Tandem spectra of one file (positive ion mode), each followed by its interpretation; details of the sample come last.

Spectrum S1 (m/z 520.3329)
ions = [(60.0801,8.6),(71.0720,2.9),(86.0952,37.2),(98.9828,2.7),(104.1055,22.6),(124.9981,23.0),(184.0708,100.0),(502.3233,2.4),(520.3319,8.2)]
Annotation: Unassigned. Eluted at 7.2 min.

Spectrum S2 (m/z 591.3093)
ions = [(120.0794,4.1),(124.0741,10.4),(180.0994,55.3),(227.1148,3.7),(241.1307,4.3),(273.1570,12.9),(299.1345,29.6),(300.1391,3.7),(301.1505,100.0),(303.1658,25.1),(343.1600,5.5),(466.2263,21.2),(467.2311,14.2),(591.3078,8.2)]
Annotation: No confident match or formula. Eluted at 7.3 min.

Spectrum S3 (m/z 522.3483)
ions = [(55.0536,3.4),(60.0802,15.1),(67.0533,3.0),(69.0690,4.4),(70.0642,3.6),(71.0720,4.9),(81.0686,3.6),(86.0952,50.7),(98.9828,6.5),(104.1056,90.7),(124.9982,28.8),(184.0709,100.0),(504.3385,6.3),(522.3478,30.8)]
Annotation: Not annotated. Eluted at 8.1 min.

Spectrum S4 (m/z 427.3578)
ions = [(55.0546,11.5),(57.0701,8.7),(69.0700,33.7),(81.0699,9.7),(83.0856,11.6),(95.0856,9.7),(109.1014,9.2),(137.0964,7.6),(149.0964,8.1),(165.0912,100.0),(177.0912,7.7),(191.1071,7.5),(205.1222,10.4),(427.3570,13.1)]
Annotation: The ion is C29H47O2+. Likely class: Prenol lipids. Eluted at 8.7 min.

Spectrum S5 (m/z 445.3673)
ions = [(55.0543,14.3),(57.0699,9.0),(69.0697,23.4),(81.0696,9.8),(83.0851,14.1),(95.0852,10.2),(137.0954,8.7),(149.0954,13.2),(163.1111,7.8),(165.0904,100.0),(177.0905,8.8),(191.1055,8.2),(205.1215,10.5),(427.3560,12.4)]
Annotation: Assigned ions: 165.0904 C10H13O2+, 69.0697 C5H9+. The ion is C29H49O3+. Likely class: Prenol lipids. Eluted at 8.8 min.

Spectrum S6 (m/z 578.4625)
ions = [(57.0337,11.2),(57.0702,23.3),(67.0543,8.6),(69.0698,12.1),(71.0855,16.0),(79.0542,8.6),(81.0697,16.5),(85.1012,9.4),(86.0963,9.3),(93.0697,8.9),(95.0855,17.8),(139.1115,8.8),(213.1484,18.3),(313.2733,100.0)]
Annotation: Assigned ions: 313.2733 C19H37O3+, 57.0702 C4H9+. C31H64NO8+; most likely C31H60O8 as [M+NH4]+. No structure assigned. Eluted at 8.8 min.

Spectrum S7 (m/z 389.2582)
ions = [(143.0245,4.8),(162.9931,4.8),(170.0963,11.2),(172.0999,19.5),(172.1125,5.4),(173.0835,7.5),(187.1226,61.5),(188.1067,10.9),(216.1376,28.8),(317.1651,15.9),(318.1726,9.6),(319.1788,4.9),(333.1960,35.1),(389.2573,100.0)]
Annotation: Tentative composition C26H33N2O+. Eluted at 9.0 min.

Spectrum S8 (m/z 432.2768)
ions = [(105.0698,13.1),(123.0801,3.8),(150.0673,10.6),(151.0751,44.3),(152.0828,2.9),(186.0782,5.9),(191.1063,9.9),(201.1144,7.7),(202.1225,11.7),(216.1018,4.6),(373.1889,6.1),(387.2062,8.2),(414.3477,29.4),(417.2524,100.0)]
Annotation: Unknown. Eluted at 9.0 min.

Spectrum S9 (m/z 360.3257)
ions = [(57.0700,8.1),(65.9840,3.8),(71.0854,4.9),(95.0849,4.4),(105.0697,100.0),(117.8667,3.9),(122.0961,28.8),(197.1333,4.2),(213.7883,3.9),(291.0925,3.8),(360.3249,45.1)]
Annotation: Fragments: 122.0961 C8H12N+, 105.0697 C8H9+, 57.0700 C4H9+. C24H42NO+; most likely C24H41NO as [M+H]+. No structure assigned. Likely class: Fatty Acyls. Eluted at 9.1 min.
Structure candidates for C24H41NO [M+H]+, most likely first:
  C16 0 N-Acyl 2-phenylethylamine, CCCCCCCCCCCCCCCC(=O)NCCc1ccccc1 30%
  something else 70%

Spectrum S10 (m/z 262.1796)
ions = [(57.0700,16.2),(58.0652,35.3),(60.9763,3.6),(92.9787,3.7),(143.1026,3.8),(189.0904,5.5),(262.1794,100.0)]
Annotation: The ion is C16H24NO2+. Eluted at 9.1 min.

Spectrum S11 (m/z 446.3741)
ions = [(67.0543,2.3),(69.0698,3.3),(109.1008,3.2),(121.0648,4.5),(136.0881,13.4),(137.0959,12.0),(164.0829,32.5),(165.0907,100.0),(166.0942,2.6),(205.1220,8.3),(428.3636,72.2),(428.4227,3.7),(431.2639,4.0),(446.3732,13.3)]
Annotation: Fragment formulas: 428.3636 C27H46N3O+, 205.1220 C13H17O2+, 165.0907 C10H13O2+, 137.0959 C9H13O+, 121.0648 C8H9O+. Formula only (level 4): C27H47N3O2, [M+H]+. Eluted at 9.2 min.

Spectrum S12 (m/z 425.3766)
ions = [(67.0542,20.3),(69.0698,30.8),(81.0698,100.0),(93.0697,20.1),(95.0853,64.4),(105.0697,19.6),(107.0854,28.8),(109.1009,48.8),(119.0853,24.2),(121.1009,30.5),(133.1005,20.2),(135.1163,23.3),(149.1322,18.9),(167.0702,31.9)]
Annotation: The ion is C30H49O+. Eluted at 9.3 min.

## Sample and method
Organism: Mus musculus
Instrument: Q Exactive
Material: feces
Method: Q Exactive
Strain: C57BL/6J
Title: Hyperglycemic Gut Antibiotic Resilience
Accession: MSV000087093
